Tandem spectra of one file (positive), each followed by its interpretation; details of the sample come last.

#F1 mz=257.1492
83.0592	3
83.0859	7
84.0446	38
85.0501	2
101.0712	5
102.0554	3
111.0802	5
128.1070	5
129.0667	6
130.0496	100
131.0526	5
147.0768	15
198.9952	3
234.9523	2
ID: Ion C12H21N2O4+, likely [M+H]+ of C12H20N2O4; structure open. Likely class: Carboxylic acids and derivatives. RT 176 s.
Peak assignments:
- m/z 147.0768 C5H11N2O3+
- m/z 130.0496 C5H8NO3+
- m/z 129.0667 C5H9N2O2+
- m/z 128.1070 C7H14NO+
- m/z 111.0802 C7H11O+
- m/z 101.0712 C4H9N2O+
- m/z 84.0446 C4H6NO+
- m/z 83.0859 C6H11+
Possible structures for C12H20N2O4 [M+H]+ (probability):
- N(2)-[(2E)-3-methylhex-2-enoyl]-glutamine, CCCC(C)=CC(=O)NC(CCC(N)=O)C(=O)O: 15%
- 5-amino-2-(hept-2-enoylamino)-5-oxopentanoic acid, CCCCC=CC(=O)NC(CCC(N)=O)C(=O)O (in silico): 14%
- other: 71%

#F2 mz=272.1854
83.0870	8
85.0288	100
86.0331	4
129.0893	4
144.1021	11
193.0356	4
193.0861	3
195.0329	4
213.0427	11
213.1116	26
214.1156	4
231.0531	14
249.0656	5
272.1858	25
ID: Fragments are those of a acylcarnitine. Mass fits CAR 7:1, C14H25NO4, as [M+H]+. RT 179 s.
Peak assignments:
- m/z 272.1858 precursor
- m/z 213.1116 C11H17O4+ loss of C3H9N
- m/z 144.1021 C7H14NO2+
- m/z 85.0288 C4H5O2+

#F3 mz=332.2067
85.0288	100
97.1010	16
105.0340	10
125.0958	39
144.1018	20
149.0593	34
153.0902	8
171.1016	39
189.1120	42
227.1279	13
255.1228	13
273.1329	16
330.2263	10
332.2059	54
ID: acylcarnitine; CAR 9:1;O2; C16H29NO6; [M+H]+. RT 184 s.
Peak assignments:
- m/z 332.2059 precursor
- m/z 273.1329 C13H21O6+ loss of C3H9N
- m/z 255.1228 C13H19O5+ loss of C3H11NO
- m/z 227.1279 C12H19O4+
- m/z 189.1120 C9H17O4+
- m/z 171.1016 C9H15O3+
- m/z 153.0902 C9H13O2+
- m/z 149.0593 C9H9O2+
- m/z 144.1018 C7H14NO2+
- m/z 125.0958 C8H13O+
- m/z 105.0340 C7H5O+
- m/z 97.1010 C7H13+
- m/z 85.0288 C4H5O2+

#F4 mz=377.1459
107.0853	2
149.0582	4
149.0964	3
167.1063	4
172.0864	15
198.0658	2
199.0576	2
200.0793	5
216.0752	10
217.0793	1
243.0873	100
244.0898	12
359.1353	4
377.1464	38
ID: Tentative: Riboflavin (C17H20N4O6, [M+H]+), Cc1cc2nc3c(=O)[nH]c(=O)nc-3n(CC(O)C(O)C(O)CO)c2cc1C, or a close isomer. Belongs to Organoheterocyclic compounds / Pteridines and derivatives. RT 165 s.
Peak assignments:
- m/z 377.1464 precursor
- m/z 359.1353 C17H19N4O5+ loss of H2O
- m/z 198.0658 C11H8N3O+
- m/z 172.0864 C10H10N3+

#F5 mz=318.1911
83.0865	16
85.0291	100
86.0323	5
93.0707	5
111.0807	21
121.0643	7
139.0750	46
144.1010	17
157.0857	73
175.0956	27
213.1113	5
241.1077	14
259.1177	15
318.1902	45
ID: acylcarnitine; CAR 8:1;O2; C15H27NO6; [M+H]+. RT 153 s.
Peak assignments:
- m/z 318.1902 precursor
- m/z 259.1177 C12H19O6+ loss of C3H9N
- m/z 241.1077 C12H17O5+ loss of C3H11NO
- m/z 213.1113 C11H17O4+
- m/z 175.0956 C8H15O4+
- m/z 157.0857 C8H13O3+
- m/z 144.1010 C7H14NO2+
- m/z 139.0750 C8H11O2+
- m/z 121.0643 C8H9O+
- m/z 111.0807 C7H11O+
- m/z 93.0707 C7H9+
- m/z 85.0291 C4H5O2+
- m/z 83.0865 C6H11+

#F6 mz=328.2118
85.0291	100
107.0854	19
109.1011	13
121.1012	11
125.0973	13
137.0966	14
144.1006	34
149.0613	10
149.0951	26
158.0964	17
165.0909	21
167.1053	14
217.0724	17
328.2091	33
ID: CAR 10:2;O, C17H29NO5, [M+H]+; acylcarnitine by its class-specific fragments. RT 184 s.
Peak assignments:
- m/z 328.2091 precursor
- m/z 165.0909 C10H13O2+
- m/z 158.0964 C11H12N+
- m/z 149.0951 C10H13O+
- m/z 137.0966 C9H13O+
- m/z 121.1012 C9H13+
- m/z 109.1011 C8H13+
- m/z 107.0854 C8H11+
- m/z 85.0291 C4H5O2+

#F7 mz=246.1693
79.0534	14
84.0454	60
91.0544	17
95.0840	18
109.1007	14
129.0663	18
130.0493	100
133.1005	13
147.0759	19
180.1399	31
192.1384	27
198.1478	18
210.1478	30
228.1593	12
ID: The ion is C12H24NO4+. RT 155 s.
Peak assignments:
- m/z 228.1593 C12H22NO3+ loss of H2O
- m/z 210.1478 C12H20NO2+ loss of 2 H2O
- m/z 198.1478 C11H20NO2+ loss of CH4O2
- m/z 192.1384 C12H18NO+ loss of 3 H2O
- m/z 133.1005 C10H13+
- m/z 130.0493 C5H8NO3+
- m/z 109.1007 C8H13+
- m/z 91.0544 C7H7+
- m/z 79.0534 C6H7+

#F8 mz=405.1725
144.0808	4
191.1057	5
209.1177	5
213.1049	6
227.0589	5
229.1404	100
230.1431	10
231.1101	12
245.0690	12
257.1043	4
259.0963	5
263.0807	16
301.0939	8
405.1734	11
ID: No confident match or formula. RT 185 s.

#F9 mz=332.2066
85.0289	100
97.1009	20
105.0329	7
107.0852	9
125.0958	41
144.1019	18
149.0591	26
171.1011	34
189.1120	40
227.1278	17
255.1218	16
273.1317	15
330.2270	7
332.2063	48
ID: [M+H]+ of CAR 9:1;O2, C16H29NO6 (rule-based lipid annotation). The places of the oxygens and of any double bond are not determined. RT 182 s.
Peak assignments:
- m/z 332.2063 precursor
- m/z 273.1317 C13H21O6+ loss of C3H9N
- m/z 255.1218 C13H19O5+ loss of C3H11NO
- m/z 227.1278 C12H19O4+
- m/z 189.1120 C9H17O4+
- m/z 171.1011 C9H15O3+
- m/z 149.0591 C9H9O2+
- m/z 144.1019 C7H14NO2+
- m/z 125.0958 C8H13O+
- m/z 107.0852 C8H11+
- m/z 105.0329 C7H5O+
- m/z 97.1009 C7H13+
- m/z 85.0289 C4H5O2+

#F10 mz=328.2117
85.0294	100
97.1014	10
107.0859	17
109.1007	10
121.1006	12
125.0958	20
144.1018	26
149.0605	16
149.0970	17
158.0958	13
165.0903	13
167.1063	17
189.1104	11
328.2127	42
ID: acylcarnitine; CAR 10:2;O; C17H29NO5; [M+H]+. The places of the oxygens and of any double bond are not determined. RT 183 s.
Peak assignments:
- m/z 328.2127 precursor
- m/z 167.1063 C10H15O2+
- m/z 165.0903 C10H13O2+
- m/z 158.0958 C11H12N+
- m/z 149.0970 C10H13O+
- m/z 149.0605 C9H9O2+
- m/z 144.1018 C7H14NO2+
- m/z 125.0958 C8H13O+
- m/z 121.1006 C9H13+
- m/z 109.1007 C8H13+
- m/z 107.0859 C8H11+
- m/z 97.1014 C7H13+

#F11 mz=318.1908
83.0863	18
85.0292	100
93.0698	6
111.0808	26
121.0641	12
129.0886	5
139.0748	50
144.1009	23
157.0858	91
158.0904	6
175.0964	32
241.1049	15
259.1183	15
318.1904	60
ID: CAR 8:1;O2, C15H27NO6, [M+H]+; acylcarnitine by its class-specific fragments. RT 151 s.
Peak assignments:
- m/z 318.1904 precursor
- m/z 259.1183 C12H19O6+ loss of C3H9N
- m/z 175.0964 C8H15O4+
- m/z 157.0858 C8H13O3+
- m/z 144.1009 C7H14NO2+
- m/z 139.0748 C8H11O2+
- m/z 121.0641 C8H9O+
- m/z 111.0808 C7H11O+
- m/z 93.0698 C7H9+
- m/z 85.0292 C4H5O2+
- m/z 83.0863 C6H11+

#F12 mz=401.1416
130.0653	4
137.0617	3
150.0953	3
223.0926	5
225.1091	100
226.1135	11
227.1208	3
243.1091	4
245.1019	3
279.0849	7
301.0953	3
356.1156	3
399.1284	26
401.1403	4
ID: Ion C16H26NaO10+, likely [M+Na]+ of C16H26O10; structure open. This ion alone may not settle the call. RT 166 s.
Peak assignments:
- m/z 401.1403 precursor
- m/z 225.1091 C10H18NaO4+
- m/z 223.0926 C10H16NaO4+

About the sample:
Organism or sample type: Homo sapiens
MS platform: impact
Run details: material: Urine; method: C18 RP-UHPLC, positive mode, Bruker Maxis Impact; clinical group: non-type 1 diabetes
Project: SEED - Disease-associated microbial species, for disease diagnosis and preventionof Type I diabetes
